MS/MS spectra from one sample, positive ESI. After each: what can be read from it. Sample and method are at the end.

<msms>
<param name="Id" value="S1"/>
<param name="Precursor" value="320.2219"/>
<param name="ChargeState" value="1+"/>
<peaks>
<ion mz="85.1000" intensity="3" assignment="C6H13+"/>
<ion mz="95.0845" intensity="4" assignment="C7H11+"/>
<ion mz="103.0524" intensity="3"/>
<ion mz="120.0802" intensity="87"/>
<ion mz="121.0816" intensity="6"/>
<ion mz="137.1295" intensity="2"/>
<ion mz="149.0590" intensity="4" assignment="C9H9O2+ (piece *C(Cc1ccccc1)C(=O)O)"/>
<ion mz="155.1420" intensity="8" assignment="C10H19O+ (piece *C(=O)CCCCCCCCC)"/>
<ion mz="166.0858" intensity="100" assignment="C9H12NO2+ (piece *NC(Cc1ccccc1)C(=O)O)"/>
<ion mz="167.0897" intensity="10"/>
<ion mz="274.2166" intensity="1"/>
<ion mz="320.2244" intensity="1" assignment="C19H30NO3+ precursor"/>
</peaks>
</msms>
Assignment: Phe-C10:0, C19H29NO3, [M+H]+, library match (level 2). SMILES C(c1ccccc1)C(NC(=O)CCCCCCCCC)C(=O)O. RT 4.5 min.

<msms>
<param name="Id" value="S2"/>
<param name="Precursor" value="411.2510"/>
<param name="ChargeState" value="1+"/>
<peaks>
<ion mz="81.0705" intensity="2"/>
<ion mz="83.0913" intensity="2"/>
<ion mz="86.1031" intensity="2"/>
<ion mz="98.9807" intensity="13"/>
<ion mz="99.0017" intensity="2"/>
<ion mz="109.0944" intensity="2"/>
<ion mz="109.1118" intensity="2"/>
<ion mz="116.0710" intensity="1"/>
<ion mz="127.0143" intensity="6" assignment="C2H8O4P+"/>
<ion mz="141.0676" intensity="2"/>
<ion mz="153.0673" intensity="2"/>
<ion mz="155.0098" intensity="20" assignment="C3H8O5P+"/>
<ion mz="156.0156" intensity="1"/>
<ion mz="171.0707" intensity="2"/>
<ion mz="183.0404" intensity="80" assignment="C5H12O5P+"/>
<ion mz="184.0431" intensity="5"/>
<ion mz="201.0522" intensity="11" assignment="C5H14O6P+"/>
<ion mz="211.2064" intensity="3"/>
<ion mz="212.2109" intensity="2"/>
<ion mz="212.2347" intensity="2"/>
<ion mz="235.8941" intensity="2"/>
<ion mz="243.8853" intensity="2"/>
<ion mz="273.0802" intensity="2"/>
<ion mz="279.1073" intensity="2"/>
<ion mz="283.0157" intensity="2"/>
<ion mz="285.1855" intensity="2"/>
<ion mz="285.2424" intensity="100" assignment="C17H33O3+"/>
<ion mz="286.2487" intensity="12"/>
<ion mz="311.1093" intensity="2"/>
<ion mz="338.9930" intensity="2"/>
<ion mz="349.1647" intensity="2"/>
<ion mz="350.7227" intensity="2"/>
<ion mz="356.0928" intensity="1"/>
<ion mz="370.8810" intensity="2"/>
<ion mz="393.2407" intensity="2"/>
<ion mz="409.1385" intensity="2"/>
</peaks>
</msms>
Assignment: Likely formula C19H39O7P ([M+H]+, ion C19H40O7P+). Estimated probability 0.94. RT 5.3 min.
Possible structures for C19H39O7P [M+H]+ (probability): 16% CCCCCCCCCCCCCC(=O)OCC(O)COP(=O)(O)OCC (in silico); 84% none of these

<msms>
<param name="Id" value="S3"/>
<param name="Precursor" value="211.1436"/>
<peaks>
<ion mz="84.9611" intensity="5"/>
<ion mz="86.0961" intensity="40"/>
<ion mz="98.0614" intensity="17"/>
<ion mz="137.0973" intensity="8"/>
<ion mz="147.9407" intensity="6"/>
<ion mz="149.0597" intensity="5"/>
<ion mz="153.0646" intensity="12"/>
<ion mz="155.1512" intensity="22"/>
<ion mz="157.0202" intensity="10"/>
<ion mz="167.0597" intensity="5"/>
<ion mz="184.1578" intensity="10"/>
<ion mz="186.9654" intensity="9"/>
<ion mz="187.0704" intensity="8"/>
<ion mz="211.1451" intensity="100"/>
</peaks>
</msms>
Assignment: No annotation. RT 5.5 min.

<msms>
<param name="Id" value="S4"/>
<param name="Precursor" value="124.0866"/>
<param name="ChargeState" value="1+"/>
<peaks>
<ion mz="83.0598" intensity="13" assignment="C4H7N2+"/>
<ion mz="84.0444" intensity="3"/>
<ion mz="85.0377" intensity="5"/>
<ion mz="124.0853" intensity="100" assignment="C6H10N3+ precursor"/>
</peaks>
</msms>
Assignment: Composition C6H10N3+; not identified further. Estimated probability 0.99. RT 7.7 min.

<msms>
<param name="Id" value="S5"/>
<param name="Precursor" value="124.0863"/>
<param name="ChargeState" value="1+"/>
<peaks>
<ion mz="82.0489" intensity="8"/>
<ion mz="83.0597" intensity="9" assignment="C4H7N2+"/>
<ion mz="84.0552" intensity="8" assignment="C3H6N3+"/>
<ion mz="107.0603" intensity="8" assignment="C6H7N2+"/>
<ion mz="124.0852" intensity="100" assignment="C6H10N3+ precursor"/>
</peaks>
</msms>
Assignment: Composition C6H10N3+; not identified further. Estimated probability 0.92. RT 8.1 min.

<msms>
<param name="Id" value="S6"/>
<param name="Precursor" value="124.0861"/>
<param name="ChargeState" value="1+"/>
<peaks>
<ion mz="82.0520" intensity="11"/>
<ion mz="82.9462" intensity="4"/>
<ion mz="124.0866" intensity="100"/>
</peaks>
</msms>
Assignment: Composition C6H10N3+; not identified further. Estimated probability 0.91. RT 8.2 min.

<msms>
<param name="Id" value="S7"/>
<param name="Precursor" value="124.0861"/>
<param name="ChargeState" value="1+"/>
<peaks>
<ion mz="83.0594" intensity="6" assignment="C4H7N2+"/>
<ion mz="84.0555" intensity="2" assignment="C3H6N3+"/>
<ion mz="107.0608" intensity="3" assignment="C6H7N2+"/>
<ion mz="124.0861" intensity="100" assignment="C6H10N3+ precursor"/>
</peaks>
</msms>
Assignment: Composition C6H10N3+; not identified further. Estimated probability 1.00. RT 9.1 min.

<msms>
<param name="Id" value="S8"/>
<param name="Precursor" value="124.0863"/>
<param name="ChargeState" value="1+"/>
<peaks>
<ion mz="82.0656" intensity="2" assignment="C5H8N+"/>
<ion mz="83.0598" intensity="5" assignment="C4H7N2+"/>
<ion mz="84.0446" intensity="2"/>
<ion mz="107.0602" intensity="2" assignment="C6H7N2+"/>
<ion mz="124.0859" intensity="100" assignment="C6H10N3+ precursor"/>
</peaks>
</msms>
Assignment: Composition C6H10N3+; not identified further. Likely class: Diazines. Estimated probability 1.00. RT 9.1 min.

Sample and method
Source given for the study: Homo sapiens
Instrument: maXis
Preparation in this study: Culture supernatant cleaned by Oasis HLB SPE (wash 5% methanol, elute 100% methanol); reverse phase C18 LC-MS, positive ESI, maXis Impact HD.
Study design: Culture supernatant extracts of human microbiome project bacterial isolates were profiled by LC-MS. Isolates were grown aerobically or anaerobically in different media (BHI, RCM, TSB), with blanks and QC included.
Medium: tryptic soy broth
Method: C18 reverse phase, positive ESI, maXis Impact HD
Setting: anaerobic
Material: culture supernatant
Extract: SPE, 100% methanol elution
Strain: Peptostreptococcaceae sp. AS15
Data set: HMP cultures full set
